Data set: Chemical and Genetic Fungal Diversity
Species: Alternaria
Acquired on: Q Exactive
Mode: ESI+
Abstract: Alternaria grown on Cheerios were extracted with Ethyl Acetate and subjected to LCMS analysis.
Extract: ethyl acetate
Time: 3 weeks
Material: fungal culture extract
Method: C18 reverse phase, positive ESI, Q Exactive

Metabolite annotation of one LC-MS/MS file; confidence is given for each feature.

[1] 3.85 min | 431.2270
mz:58.0653 int:999 (C3H8N+), mz:328.1648 int:724 (C18H22N3O3+), mz:431.2248 int:328 (C22H31N4O5+ precursor), mz:171.1488 int:250 (C9H19N2O+), mz:414.1902 int:221, mz:272.1752 int:219 (C16H22N3O+), mz:233.0911 int:198 (C12H13N2O3+), mz:346.1749 int:193 (C18H24N3O4+), mz:205.0970 int:158 (C11H13N2O2+), mz:199.1438 int:155 (C10H19N2O2+), mz:374.2065 int:149 (C20H28N3O4+), mz:318.1441 int:147 (C16H20N3O4+), mz:148.0754 int:143 (C9H10NO+), mz:385.0476 int:139, mz:374.0319 int:102, mz:238.1545 int:99 (C12H20N3O2+), mz:204.0651 int:96 (C11H10NO3+), mz:329.1687 int:90, mz:86.0963 int:90 (C5H12N+), mz:300.1698 int:78 (C17H22N3O2+), mz:133.1009 int:69, mz:214.1066 int:61 (C10H16NO4+)
What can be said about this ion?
Ion C22H31N4O5+, likely [M+H]+ of C22H30N4O5; structure open. Class: Carboxylic acids and derivatives.
Candidates for C22H30N4O5 [M+H]+, with the chance of each: CC(C)CC1NC(=O)C(C)N(C)C(=O)CNC(=O)C(=Cc2ccc(O)cc2)N(C)C1=O (in silico), p=0.13; not listed, p=0.87

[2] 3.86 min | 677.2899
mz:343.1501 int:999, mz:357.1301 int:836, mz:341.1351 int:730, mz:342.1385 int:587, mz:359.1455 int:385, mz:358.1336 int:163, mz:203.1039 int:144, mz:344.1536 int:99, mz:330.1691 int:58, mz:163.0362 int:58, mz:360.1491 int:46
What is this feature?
No confident match or formula.

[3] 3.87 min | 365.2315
mz:329.2102 int:999 (C21H29O3+), mz:189.1634 int:725 (C14H21+), mz:319.1531 int:671, mz:347.2207 int:565 (C21H31O4+), mz:123.0438 int:391 (C7H7O2+), mz:121.1009 int:384 (C9H13+), mz:141.0543 int:333 (C7H9O3+), mz:311.1998 int:304 (C21H27O2+), mz:109.1010 int:287 (C8H13+), mz:119.0853 int:284 (C9H11+), mz:147.1165 int:262 (C11H15+), mz:221.1165 int:246 (C13H17O3+), mz:95.0489 int:240 (C6H7O+), mz:320.1566 int:217, mz:187.1478 int:206 (C14H19+), mz:133.1009 int:164, mz:145.1008 int:154 (C11H13+), mz:243.1375 int:148, mz:107.0853 int:134 (C8H11+), mz:105.0697 int:133 (C8H9+), mz:330.2133 int:123, mz:293.1893 int:121 (C21H25O+)
Which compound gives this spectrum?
Ion C21H33O5+, likely [M+H]+ of C21H32O5; structure open.

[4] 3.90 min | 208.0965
mz:108.0442 int:999 (C6H6NO+), mz:101.0596 int:645 (C5H9O2+), mz:180.1015 int:639 (C10H14NO2+), mz:208.0965 int:472 (C11H14NO3+ precursor), mz:120.0806 int:421 (C8H10N+), mz:122.0598 int:342 (C7H8NO+), mz:55.0545 int:309 (C4H7+), mz:150.0910 int:226 (C9H12NO+), mz:162.0909 int:224 (C10H12NO+), mz:80.0493 int:189 (C5H6N+), mz:148.0753 int:187 (C9H10NO+), mz:83.0490 int:175 (C5H7O+), mz:179.0700 int:75 (C10H11O3+), mz:84.9595 int:69, mz:134.0961 int:65 (C9H12N+), mz:59.0493 int:55 (C3H7O+), mz:94.0650 int:54 (C6H8N+), mz:191.0700 int:49 (C11H11O3+), mz:81.0333 int:49 (C5H5O+), mz:143.9966 int:36, mz:135.0438 int:34, mz:181.1045 int:33
Annotation?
Ion formula C11H14NO3+; adduct and structure open.
Candidates, with the chance of each: 5-[2-formyl-5-(hydroxymethyl)pyrrol-1-yl]pentanoic acid, O=Cc1ccc(CO)n1CCCCC(=O)O as [M+H-H2O]+ (in silico), p=0.06; CC(C)C1C(=O)OCc2ccc(C=O)n21 as [M+H]+, p=0.06; CC(CC(=O)O)Cn1c(C=O)ccc1CO as [M+H-H2O]+ (in silico), p=0.03; not listed, p=0.85

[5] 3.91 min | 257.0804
mz:257.0801 int:999 (C15H13O4+ precursor), mz:229.0853 int:168 (C14H13O3+), mz:211.0749 int:103 (C14H11O2+), mz:201.0905 int:94 (C13H13O2+), mz:239.0695 int:86 (C15H11O3+), mz:197.0593 int:64 (C13H9O2+), mz:198.0671 int:54 (C13H10O2+•), mz:169.0643 int:49 (C12H9O+), mz:161.0957 int:38, mz:215.0693 int:35 (C13H11O3+), mz:225.0541 int:31 (C14H9O3+), mz:183.0802 int:29 (C13H11O+), mz:242.0566 int:28 (C14H10O4+•), mz:214.0619 int:26 (C13H10O3+•), mz:243.0643 int:24 (C14H11O4+), mz:228.1011 int:22, mz:187.0750 int:21 (C12H11O2+), mz:226.0907 int:21, mz:171.0800 int:19 (C12H11O+), mz:182.0959 int:18, mz:195.0800 int:16 (C14H11O+), mz:213.0907 int:15 (C14H13O2+)
What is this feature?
Ion formula C15H13O4+; adduct and structure open.

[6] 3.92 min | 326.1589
mz:290.1379 int:999 (C16H20NO4+), mz:188.0550 int:940 (C7H10NO5+), mz:308.1482 int:937 (C16H22NO5+), mz:280.1536 int:818 (C15H22NO4+), mz:246.1118 int:678 (C14H16NO3+), mz:200.0913 int:676 (C9H14NO4+), mz:272.1276 int:617 (C16H18NO3+), mz:165.0906 int:601 (C10H13O2+), mz:81.0697 int:597 (C6H9+), mz:144.0652 int:566 (C6H10NO3+), mz:182.0808 int:554 (C9H12NO3+), mz:264.1225 int:494 (C14H18NO4+), mz:152.0339 int:440 (C7H6NO3+), mz:100.0391 int:431 (C4H6NO2+), mz:236.1275 int:336 (C13H18NO3+), mz:137.0959 int:315 (C9H13O+), mz:109.0646 int:302 (C7H9O+), mz:244.1326 int:301 (C15H18NO2+), mz:126.0182 int:286 (C5H4NO3+), mz:229.1221 int:256 (C15H17O2+), mz:262.1432 int:255 (C15H20NO3+), mz:84.0442 int:245 (C4H6NO+)
Identity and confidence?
Ion C16H24NO6+, likely [M+H]+ of C16H23NO6; structure open.

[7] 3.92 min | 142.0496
mz:142.0496 int:999 (C6H8NO3+ precursor), mz:100.0391 int:184 (C4H6NO2+), mz:115.0387 int:174 (C5H7O3+), mz:97.0282 int:98 (C5H5O2+), mz:125.0231 int:87 (C6H5O3+), mz:124.0391 int:57 (C6H6NO2+), mz:55.0181 int:51 (C3H3O+), mz:96.0442 int:39 (C5H6NO+), mz:72.0443 int:28 (C3H6NO+), mz:74.0599 int:20, mz:83.0125 int:12 (C4H3O2+), mz:81.0333 int:10 (C5H5O+), mz:53.0388 int:9 (C4H5+), mz:116.0423 int:9, mz:114.0548 int:8 (C5H8NO2+), mz:71.0490 int:8 (C4H7O+), mz:67.0178 int:8 (C4H3O+), mz:101.0423 int:6, mz:97.1012 int:6
Identity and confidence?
Ion C6H8NO3+, likely [M+H]+ of C6H7NO3; structure open.
Candidates for C6H7NO3 [M+H]+, with the chance of each: azepane-2,4,5-trione, O=C1CC(=O)C(=O)CCN1, p=0.06; 4-acetyl-3-hydroxy-1,2-dihydropyrrol-5-one, CC(=O)C1=C(O)CNC1=O, p=0.04; 4-hydroxy-6-oxo-2,3-dihydro-1H-pyridine-5-carbaldehyde, O=CC1=C(O)CCNC1=O, p=0.03; 3-acetyl-4-hydroxy-1,2-dihydropyrrol-5-one, CC(=O)C1=C(O)C(=O)NC1, p=0.03; not listed, p=0.84

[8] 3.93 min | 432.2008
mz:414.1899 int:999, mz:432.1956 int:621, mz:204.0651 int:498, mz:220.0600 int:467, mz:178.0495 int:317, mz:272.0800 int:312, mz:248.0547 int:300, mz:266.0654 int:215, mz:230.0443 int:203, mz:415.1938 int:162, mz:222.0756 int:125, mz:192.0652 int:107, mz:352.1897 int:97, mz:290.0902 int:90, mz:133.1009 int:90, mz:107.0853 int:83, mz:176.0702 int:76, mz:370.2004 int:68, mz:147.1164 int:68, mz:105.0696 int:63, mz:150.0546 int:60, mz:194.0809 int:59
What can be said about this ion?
No annotation.

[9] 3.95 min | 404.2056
mz:404.2056 int:999 (C22H30NO6+ precursor), mz:386.1952 int:390 (C22H28NO5+), mz:152.0702 int:316 (C8H10NO2+), mz:198.0757 int:297 (C9H12NO4+), mz:233.1167 int:185 (C14H17O3+), mz:344.1482 int:175 (C19H22NO5+), mz:170.0807 int:159 (C8H12NO3+), mz:180.0651 int:153 (C9H10NO3+), mz:217.1218 int:91 (C14H17O2+), mz:309.1111 int:84 (C19H17O4+), mz:238.0703 int:62 (C11H12NO5+), mz:214.0705 int:59 (C9H12NO5+), mz:133.1009 int:51, mz:199.1112 int:51 (C14H15O+), mz:281.0803 int:51, mz:138.0183 int:50 (C6H4NO3+), mz:387.1988 int:48, mz:196.0600 int:45 (C9H10NO4+), mz:147.1165 int:40 (C11H15+), mz:287.1273 int:37 (C17H19O4+), mz:279.1095 int:35, mz:105.0697 int:32 (C8H9+)
What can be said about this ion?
Ion formula C22H30NO6+; adduct and structure open.

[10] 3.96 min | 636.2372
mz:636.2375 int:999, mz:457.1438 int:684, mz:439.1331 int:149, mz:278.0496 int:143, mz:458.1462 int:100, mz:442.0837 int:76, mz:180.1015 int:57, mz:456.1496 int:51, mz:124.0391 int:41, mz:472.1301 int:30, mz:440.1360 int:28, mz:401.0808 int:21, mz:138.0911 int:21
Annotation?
Unassigned.

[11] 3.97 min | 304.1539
mz:138.0184 int:999 (C6H4NO3+), mz:286.1434 int:530 (C17H20NO3+), mz:304.1534 int:307 (C17H22NO4+ precursor), mz:285.1480 int:91, mz:113.0595 int:77 (C6H9O2+), mz:107.0853 int:63 (C8H11+), mz:133.1010 int:60, mz:217.0856 int:57 (C13H13O3+), mz:287.1468 int:52, mz:258.1483 int:45 (C16H20NO2+), mz:230.1535 int:44 (C15H20NO+), mz:262.1514 int:43, mz:139.0219 int:36, mz:95.0490 int:35
What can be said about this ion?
Ion C17H22NO4+, likely [M+H]+ of C17H21NO4; structure open.
Candidates for C17H21NO4 [M+H]+, with the chance of each: Solanapyrone F, CC1C=CC2CC(O)CCC2C1c1cc(N)c(C=O)c(=O)o1, p=0.11; not listed, p=0.89

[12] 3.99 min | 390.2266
mz:390.2278 int:999 (C22H32NO5+ precursor), mz:372.2164 int:371 (C22H30NO4+), mz:156.1017 int:351 (C8H14NO2+), mz:184.0965 int:295 (C9H14NO3+), mz:330.1692 int:205 (C19H24NO4+), mz:233.1167 int:131 (C14H17O3+), mz:86.0963 int:129 (C5H12N+), mz:373.1640 int:122, mz:166.0860 int:96 (C9H12NO2+), mz:182.0809 int:79 (C9H12NO3+), mz:217.1218 int:75 (C14H17O2+), mz:200.0914 int:67 (C9H14NO4+), mz:133.1009 int:56, mz:373.2191 int:56, mz:355.1530 int:56, mz:224.0915 int:49 (C11H14NO4+), mz:85.0646 int:41 (C5H9O+), mz:149.0231 int:41 (C8H5O3+), mz:147.1165 int:41 (C11H15+), mz:199.1114 int:40 (C14H15O+), mz:265.1302 int:34, mz:105.0696 int:33 (C8H9+)
Which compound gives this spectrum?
Ion formula C22H32NO5+; adduct and structure open.
